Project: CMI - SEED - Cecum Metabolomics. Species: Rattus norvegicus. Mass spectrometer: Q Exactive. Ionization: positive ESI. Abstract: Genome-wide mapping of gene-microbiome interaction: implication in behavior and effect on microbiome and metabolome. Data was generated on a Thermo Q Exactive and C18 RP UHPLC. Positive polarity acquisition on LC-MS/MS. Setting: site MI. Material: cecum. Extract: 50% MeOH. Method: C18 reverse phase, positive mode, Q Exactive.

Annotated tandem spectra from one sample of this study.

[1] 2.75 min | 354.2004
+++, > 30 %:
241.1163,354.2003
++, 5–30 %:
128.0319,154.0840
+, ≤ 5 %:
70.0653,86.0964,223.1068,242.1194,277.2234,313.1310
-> Ion C15H29N3NaO5+, likely [M+Na]+ of C15H29N3O5; structure open.
Ranked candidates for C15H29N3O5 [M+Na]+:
0.12 Ile-Ser-Ile, CCC(C)C(N)C(=O)NC(CO)C(=O)NC(C(=O)O)C(C)CC
0.88 something else

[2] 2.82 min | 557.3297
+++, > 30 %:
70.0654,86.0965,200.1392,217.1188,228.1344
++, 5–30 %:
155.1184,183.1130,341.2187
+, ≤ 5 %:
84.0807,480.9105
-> Fragments: 200.1392 C9H18N3O2+, 86.0965 C5H12N+, 70.0654 C4H8N+. Ion C25H45N6O8+, likely [M+H]+ of C25H44N6O8; structure open.

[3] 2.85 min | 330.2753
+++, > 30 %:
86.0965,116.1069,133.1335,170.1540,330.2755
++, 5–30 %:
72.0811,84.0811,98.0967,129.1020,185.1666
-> Fragments: 133.1335 C6H17N2O+, 116.1069 C6H14NO+. Ion C17H36N3O3+, likely [M+H]+ of C17H35N3O3; structure open. Likely class: Carboxylic acids and derivatives.

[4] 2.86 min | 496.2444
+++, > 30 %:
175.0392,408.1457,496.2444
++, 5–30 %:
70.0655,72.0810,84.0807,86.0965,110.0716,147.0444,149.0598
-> Ion C27H34N3O6+, likely [M+H]+ of C27H33N3O6; structure open.
Ranked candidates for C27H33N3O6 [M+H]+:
0.09 COc1c2ccc(c1OC)Oc1cc(ccc1O)C=CC(=O)NCCCNCCCCNC(=O)C=C2
0.06 COc1ccc2cc1Oc1cc(cc(OC)c1O)C=CC(=O)NCCCCNCCCNC(=O)C=C2
0.04 COc1cc2ccc1Oc1cc(cc(OC)c1O)C=CC(=O)NCCCCNCCCNC(=O)C=C2 (in silico)
0.03 COc1cc2ccc1Oc1cc(cc(OC)c1O)C=CC(=O)NCCCNCCCCNC(=O)C=C2 (in silico)
0.78 something else

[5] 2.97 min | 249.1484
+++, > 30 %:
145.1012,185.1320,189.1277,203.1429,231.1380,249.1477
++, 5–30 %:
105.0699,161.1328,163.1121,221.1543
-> Tentative: Terrecyclic Acid (C15H20O3, [M+H]+), C=C1C(=O)CC2C3CCC(C(=O)O)C12CC3(C)C, or a close isomer. Could also be Eremofortin B (C=C(C)C1CC2(C)C(=CC1=O)C1OC1C(O)C2C).

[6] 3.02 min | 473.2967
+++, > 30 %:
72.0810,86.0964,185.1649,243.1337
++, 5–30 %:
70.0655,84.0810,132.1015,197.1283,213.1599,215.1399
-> Ion C22H41N4O7+, likely [M+H]+ of C22H40N4O7; structure open.

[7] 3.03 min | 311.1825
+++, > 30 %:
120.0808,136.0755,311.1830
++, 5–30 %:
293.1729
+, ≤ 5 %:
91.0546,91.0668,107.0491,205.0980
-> Assigned ions: 293.1729 C13H21N6O2+, 136.0755 C8H10NO+, 120.0808 C8H10N+, 107.0491 C7H7O+. Best formula C13H22N6O3 as [M+H]+; not identified further.

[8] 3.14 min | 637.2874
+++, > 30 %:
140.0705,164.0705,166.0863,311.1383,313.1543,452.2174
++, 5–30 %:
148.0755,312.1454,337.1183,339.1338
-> Ion C33H41N4O9+, likely [M+H]+ of C33H40N4O9; structure open.
Ranked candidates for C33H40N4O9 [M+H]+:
0.06 CC1=C(CCC(=O)O)C(=Cc2[nH]c(CC3NC(=O)C(C(O)CO)=C3C)c(C)c2CCC(=O)O)N=C1C=C1NC(=O)C(C)=C1CCO (in silico)
0.05 Cc1c(C=O)[nH]c(Cc2[nH]c3c(c2C)C(=O)C(C(=O)O)C3c2[nH]c(CC3NC(=O)C(CO)C3C)c(C)c2CCC(=O)O)c1CCO (in silico)
0.89 something else

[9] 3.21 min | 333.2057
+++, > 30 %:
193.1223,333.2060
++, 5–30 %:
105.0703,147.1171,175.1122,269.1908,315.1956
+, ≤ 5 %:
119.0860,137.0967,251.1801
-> The ion is C20H29O4+.

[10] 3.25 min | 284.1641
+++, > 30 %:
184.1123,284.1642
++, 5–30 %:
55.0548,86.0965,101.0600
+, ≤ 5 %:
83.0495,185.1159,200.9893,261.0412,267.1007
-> Ion C18H22NO2+, likely [M]+ of C18H22NO2; structure open.
Ranked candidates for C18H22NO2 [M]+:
0.15 Cc1cc(-c2ccccc2)cc(C)[n+]1CCCCC(=O)O (in silico)
0.85 something else

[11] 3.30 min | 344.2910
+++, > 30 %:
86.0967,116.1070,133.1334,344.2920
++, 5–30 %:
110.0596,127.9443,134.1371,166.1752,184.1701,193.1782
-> Fragments: 184.1701 C11H22NO+, 133.1334 C6H17N2O+, 116.1070 C6H14NO+, 86.0967 C5H12N+. Ion C18H38N3O3+, likely [M+H]+ of C18H37N3O3; structure open.

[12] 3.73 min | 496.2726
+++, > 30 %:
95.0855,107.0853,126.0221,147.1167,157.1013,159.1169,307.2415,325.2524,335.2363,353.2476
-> Main product ions: 353.2476 C24H33O2+, 325.2524 C23H33O+, 307.2415 C23H31+. Precursor ion composition C26H42NO6S+; no structure assigned.

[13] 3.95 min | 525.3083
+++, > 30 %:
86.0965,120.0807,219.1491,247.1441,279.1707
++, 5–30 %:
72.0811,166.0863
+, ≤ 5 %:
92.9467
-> The ion is C29H41N4O5+.

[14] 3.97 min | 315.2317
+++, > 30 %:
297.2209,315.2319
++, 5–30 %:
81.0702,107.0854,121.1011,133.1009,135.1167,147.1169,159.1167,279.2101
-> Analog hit: pregnenolone | CC(=O)C1CCC2C3CC=C4CC(O)CCC4(C)C3CCC12C | [M+H]+ | delta -2.0157 | -H2. Ion C21H31O2+, neutral C21H30O2. Most simply two fewer hydrogens (one more ring or double bond), position undetermined. Treat the relationship as a lead only.

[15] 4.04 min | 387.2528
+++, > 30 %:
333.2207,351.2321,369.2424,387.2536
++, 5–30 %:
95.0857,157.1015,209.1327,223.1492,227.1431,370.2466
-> Level 3: related to the [M+H-2H2O]+ ion of 3alpha,6beta,7beta,12alpha-Tetrahydroxy-5beta-cholan-24-oic Acid, CC(CCC(=O)O)C1CCC2C3C(O)C(O)C4CC(O)CCC4(C)C3CC(O)C12C, with -H2 (-2.0157 Da). Ion formula C24H35O4+. Treat the relationship as a lead only.

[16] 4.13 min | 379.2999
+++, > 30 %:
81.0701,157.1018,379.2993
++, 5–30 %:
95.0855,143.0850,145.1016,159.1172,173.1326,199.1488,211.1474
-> Fragments: 211.1474 C16H19+, 157.1018 C12H13+, 81.0701 C6H9+. The ion is C27H39O+.

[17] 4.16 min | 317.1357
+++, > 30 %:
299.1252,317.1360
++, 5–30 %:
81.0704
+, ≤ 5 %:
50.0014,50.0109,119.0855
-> Main product ions: 299.1252 C16H20NaO4+, 119.0855 C9H11+, 81.0704 C6H9+. The ion is C16H22NaO5+.

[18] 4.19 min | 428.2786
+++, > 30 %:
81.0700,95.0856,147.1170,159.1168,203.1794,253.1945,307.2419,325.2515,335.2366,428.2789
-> The ion is C26H38NO4+. Likely class: Steroids and steroid derivatives.

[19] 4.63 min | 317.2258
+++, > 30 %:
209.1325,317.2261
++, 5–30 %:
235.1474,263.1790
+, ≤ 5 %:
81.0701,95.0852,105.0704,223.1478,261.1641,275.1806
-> Ion formula probably C24H29+.

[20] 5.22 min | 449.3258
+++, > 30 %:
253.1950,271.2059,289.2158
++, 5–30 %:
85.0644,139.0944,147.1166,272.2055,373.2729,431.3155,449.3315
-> The ion is C27H45O5+.

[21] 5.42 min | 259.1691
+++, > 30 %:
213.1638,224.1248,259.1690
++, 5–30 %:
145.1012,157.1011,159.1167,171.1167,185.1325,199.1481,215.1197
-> The ion is C17H23O2+.
Ranked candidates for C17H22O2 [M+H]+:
0.10 C=C1CCC2C(OC(=O)C23CC3C)C2C(=C)CCC12
0.90 something else

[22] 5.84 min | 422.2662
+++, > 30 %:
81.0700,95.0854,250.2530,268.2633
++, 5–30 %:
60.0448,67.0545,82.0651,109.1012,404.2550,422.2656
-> Ion formula probably C20H41NO6P+.

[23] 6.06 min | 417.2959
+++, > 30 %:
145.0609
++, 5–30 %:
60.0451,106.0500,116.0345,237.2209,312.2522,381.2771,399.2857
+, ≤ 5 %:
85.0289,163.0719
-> Ion C21H41N2O6+, likely [M+H]+ of C21H40N2O6; structure open. Likely class: Carboxylic acids and derivatives.
Ranked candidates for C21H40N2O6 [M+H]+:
0.15 CCCCCCCCCCCCCC(O)CC(=O)NCC(=O)NC(CO)C(=O)O (in silico)
0.06 CC(C)CCCCCCCCCCC(O)CC(=O)NCC(=O)NC(CO)C(=O)O (in silico)
0.79 something else

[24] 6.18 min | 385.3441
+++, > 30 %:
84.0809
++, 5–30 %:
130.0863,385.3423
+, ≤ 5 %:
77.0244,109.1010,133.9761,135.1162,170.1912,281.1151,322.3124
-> Ion C22H45N2O3+, likely [M+H]+ of C22H44N2O3; structure open.
Ranked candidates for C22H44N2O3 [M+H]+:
0.18 2-amino-6-(hexadecanoylamino)hexanoic acid, CCCCCCCCCCCCCCCC(=O)NCCCCC(N)C(=O)O
0.12 Lys-C16:0, CCCCCCCCCCCCCCCC(=O)NC(CCCCN)C(=O)O
0.70 something else

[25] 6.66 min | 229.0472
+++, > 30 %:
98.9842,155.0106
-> Assigned ions: 155.0106 C3H8O5P+, 98.9842 H4O4P+. The ion is C6H14O7P+.

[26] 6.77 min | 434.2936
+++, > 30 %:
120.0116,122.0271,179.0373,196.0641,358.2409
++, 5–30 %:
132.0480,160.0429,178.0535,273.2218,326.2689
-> Fragments: 196.0641 C6H14NO4S+, 179.0373 C6H11O4S+, 120.0116 C3H6NO2S+. Ion C22H44NO5S+, likely [M+H]+ of C22H43NO5S; structure open. Likely class: Carboxylic acids and derivatives.
Ranked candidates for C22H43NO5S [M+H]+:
0.50 CCCCCCCCCCCCCCCC(=O)NC(CSCC(O)CO)C(=O)O
0.09 CCCCCCCCCCCCCCCC(=O)NC(CSC(CO)CO)C(=O)O
0.41 something else

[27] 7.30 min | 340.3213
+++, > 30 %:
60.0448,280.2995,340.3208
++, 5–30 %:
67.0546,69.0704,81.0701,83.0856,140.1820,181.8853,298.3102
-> Fragment formulas: 280.2995 C19H38N+, 69.0704 C5H9+, 67.0546 C5H7+, 60.0448 C2H6NO+. The ion is C21H42NO2+.

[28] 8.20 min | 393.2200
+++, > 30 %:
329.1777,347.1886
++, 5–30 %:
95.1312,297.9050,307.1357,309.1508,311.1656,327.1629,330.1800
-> Not annotated.

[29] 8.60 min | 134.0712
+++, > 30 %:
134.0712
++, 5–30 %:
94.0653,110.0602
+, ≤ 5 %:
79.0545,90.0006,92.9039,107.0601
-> Ion C7H8N3+, likely [M+H]+ of C7H7N3; structure open.
Ranked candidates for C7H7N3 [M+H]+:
0.34 2-Aminobenzimidazole, N=c1[nH]c2ccccc2[nH]1
0.66 something else

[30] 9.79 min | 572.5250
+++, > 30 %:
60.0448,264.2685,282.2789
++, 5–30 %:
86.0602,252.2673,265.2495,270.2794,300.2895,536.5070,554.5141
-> The ion is C34H70NO5+.
